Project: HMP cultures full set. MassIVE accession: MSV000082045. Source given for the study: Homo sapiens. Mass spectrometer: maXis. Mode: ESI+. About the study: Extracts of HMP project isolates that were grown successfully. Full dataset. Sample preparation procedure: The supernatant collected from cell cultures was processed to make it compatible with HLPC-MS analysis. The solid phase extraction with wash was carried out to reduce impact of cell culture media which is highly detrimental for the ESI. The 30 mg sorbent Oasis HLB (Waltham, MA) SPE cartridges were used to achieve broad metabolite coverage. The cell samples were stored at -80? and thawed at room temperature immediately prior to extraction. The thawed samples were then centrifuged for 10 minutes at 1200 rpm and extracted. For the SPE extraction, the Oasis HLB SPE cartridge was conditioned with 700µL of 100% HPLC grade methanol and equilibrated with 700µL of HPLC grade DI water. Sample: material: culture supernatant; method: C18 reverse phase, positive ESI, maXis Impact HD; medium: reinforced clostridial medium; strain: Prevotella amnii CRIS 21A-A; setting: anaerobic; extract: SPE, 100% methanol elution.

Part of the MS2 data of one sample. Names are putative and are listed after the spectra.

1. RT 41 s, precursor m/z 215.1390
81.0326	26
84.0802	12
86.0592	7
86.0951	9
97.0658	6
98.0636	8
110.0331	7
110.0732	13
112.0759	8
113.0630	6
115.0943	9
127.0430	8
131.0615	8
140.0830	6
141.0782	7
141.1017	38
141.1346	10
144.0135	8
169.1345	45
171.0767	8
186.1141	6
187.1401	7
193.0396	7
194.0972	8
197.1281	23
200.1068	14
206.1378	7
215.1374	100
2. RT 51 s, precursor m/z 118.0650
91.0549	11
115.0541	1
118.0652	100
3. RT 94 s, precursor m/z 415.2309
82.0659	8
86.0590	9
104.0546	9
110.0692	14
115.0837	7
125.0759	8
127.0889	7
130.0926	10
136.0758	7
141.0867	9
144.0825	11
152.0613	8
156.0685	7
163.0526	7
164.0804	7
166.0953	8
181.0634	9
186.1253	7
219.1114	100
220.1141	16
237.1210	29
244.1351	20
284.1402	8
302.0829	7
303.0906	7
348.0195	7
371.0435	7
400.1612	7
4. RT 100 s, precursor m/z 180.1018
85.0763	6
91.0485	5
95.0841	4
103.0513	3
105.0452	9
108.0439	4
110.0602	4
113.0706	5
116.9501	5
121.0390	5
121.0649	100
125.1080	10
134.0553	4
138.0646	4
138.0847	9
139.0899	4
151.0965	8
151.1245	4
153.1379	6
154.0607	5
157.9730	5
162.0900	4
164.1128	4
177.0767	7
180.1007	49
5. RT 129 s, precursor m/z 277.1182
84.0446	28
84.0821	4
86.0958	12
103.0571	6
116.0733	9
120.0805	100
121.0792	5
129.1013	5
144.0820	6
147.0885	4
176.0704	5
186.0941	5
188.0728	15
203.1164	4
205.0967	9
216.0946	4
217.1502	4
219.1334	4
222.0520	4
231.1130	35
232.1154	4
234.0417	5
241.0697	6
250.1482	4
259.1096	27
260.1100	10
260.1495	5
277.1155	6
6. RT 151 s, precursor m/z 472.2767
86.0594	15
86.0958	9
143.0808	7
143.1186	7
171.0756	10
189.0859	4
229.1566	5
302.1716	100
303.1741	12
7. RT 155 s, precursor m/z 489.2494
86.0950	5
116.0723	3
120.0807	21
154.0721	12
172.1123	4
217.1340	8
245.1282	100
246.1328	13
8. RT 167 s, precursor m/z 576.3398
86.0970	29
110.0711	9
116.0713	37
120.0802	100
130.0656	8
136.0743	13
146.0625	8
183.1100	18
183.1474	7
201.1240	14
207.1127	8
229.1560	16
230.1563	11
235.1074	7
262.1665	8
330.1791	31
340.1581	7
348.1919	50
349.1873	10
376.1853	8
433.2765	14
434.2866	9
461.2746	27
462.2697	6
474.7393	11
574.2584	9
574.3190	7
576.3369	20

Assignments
1 (215.1390): Ion formula C10H19N2O3+; adduct and structure open.
Peaks: 81.0326 = C5H5O+ (C5H14N2O2 lost); 84.0802 = C5H10N+ (C5H9NO3 lost); 86.0592 = C4H8NO+ (C6H11NO2 lost); 97.0658 = C6H9O+ (C4H10N2O2 lost); 112.0759 = C6H10NO+ (C4H9NO2 lost); 131.0615 = C8H7N2+ (C2H12O3 lost); 141.1017 = C7H13N2O+ (C3H6O2 lost); 169.1345 = C9H17N2O+ (CH2O2 lost); 171.0767 = C7H11N2O3+ (C3H8 lost); 197.1281 = C10H17N2O2+ (H2O lost); 215.1374 = precursor
2 (118.0650): Ion formula C8H8N+; adduct and structure open.
Peaks: 91.0549 = C7H7+ (HCN lost); 118.0652 = precursor
3 (415.2309): Ion formula C20H32N4NaO4+; adduct and structure open. This ion alone may not settle the call.
Peaks: 82.0659 = C5H8N+; 86.0590 = C4H8NO+; 110.0692 = C3H9N3Na+; 136.0758 = C8H10NO+; 166.0953 = C6H13N3NaO+; 186.1253 = C11H17NNa+; 237.1210 = C10H18N2NaO3+ (C10H14N2O lost)
4 (180.1018): Ion formula C10H14NO2+; adduct and structure open.
Peaks: 108.0439 = C6H6NO+ (C4H8O lost); 110.0602 = C6H8NO+ (C4H6O lost); 121.0649 = C8H9O+ (C2H5NO lost); 180.1007 = precursor
5 (277.1182): Ion C14H17N2O4+, likely [M+H]+ of C14H16N2O4; structure open.
Peaks: 84.0446 = C4H6NO+ (C10H11NO3 lost); 86.0958 = C5H12N+ (C9H5NO4 lost); 120.0805 = C8H10N+ (C6H7NO4 lost); 129.1013 = C6H13N2O+ (C8H4O3 lost); 176.0704 = C10H10NO2+ (C4H7NO2 lost); 203.1164 = C12H15N2O+ (C2H2O3 lost); 205.0967 = C11H13N2O2+ (C3H4O2 lost); 231.1130 = C13H15N2O2+ (CH2O2 lost); 277.1155 = precursor
6 (472.2767): Ion C21H38N5O7+, likely [M+H]+ of C21H37N5O7; structure open.
Peaks: 86.0594 = C4H8NO+; 86.0958 = C5H12N+; 143.0808 = C6H11N2O2+; 143.1186 = C7H15N2O+; 171.0756 = C7H11N2O3+; 302.1716 = C13H24N3O5+ (C8H14N2O2 lost)
7 (489.2494): Ion formula C28H33N4O4+; adduct and structure open.
Peaks: 120.0807 = C8H10N+; 172.1123 = C12H14N+; 217.1340 = C13H17N2O+; 245.1282 = C14H17N2O2+
8 (576.3398): Ion C29H46N5O7+, likely [M+H]+ of C29H45N5O7; structure open. Class: Polypeptides.
Ranked candidates for C29H45N5O7 [M+H]+: 0.06 CCC(C)C(NC(=O)C(CC(C)C)NC(=O)C(CO)NC(=O)C(N)Cc1ccccc1)C(=O)N1CCCC1C(=O)O (in silico); 0.04 CCC(C)C(NC(=O)C(N)Cc1ccccc1)C(=O)NC(CO)C(=O)NC(C(=O)N1CCCC1C(=O)O)C(C)CC (in silico); 0.90 not listed
Peaks: 86.0970 = C5H12N+; 110.0711 = C5H8N3+; 116.0713 = C5H10NO2+; 120.0802 = C8H10N+; 130.0656 = C9H8N+; 136.0743 = C6H8N4+•; 183.1100 = C4H15N4O4+; 201.1240 = C9H17N2O3+; 207.1127 = C11H15N2O2+; 229.1560 = C11H21N2O3+; 235.1074 = C12H15N2O3+; 348.1919 = C18H26N3O4+; 349.1873 = C17H25N4O4+; 461.2746 = C24H37N4O5+ (C5H9NO2 lost); 462.2697 = C23H36N5O5+ (C6H10O2 lost); 576.3369 = precursor
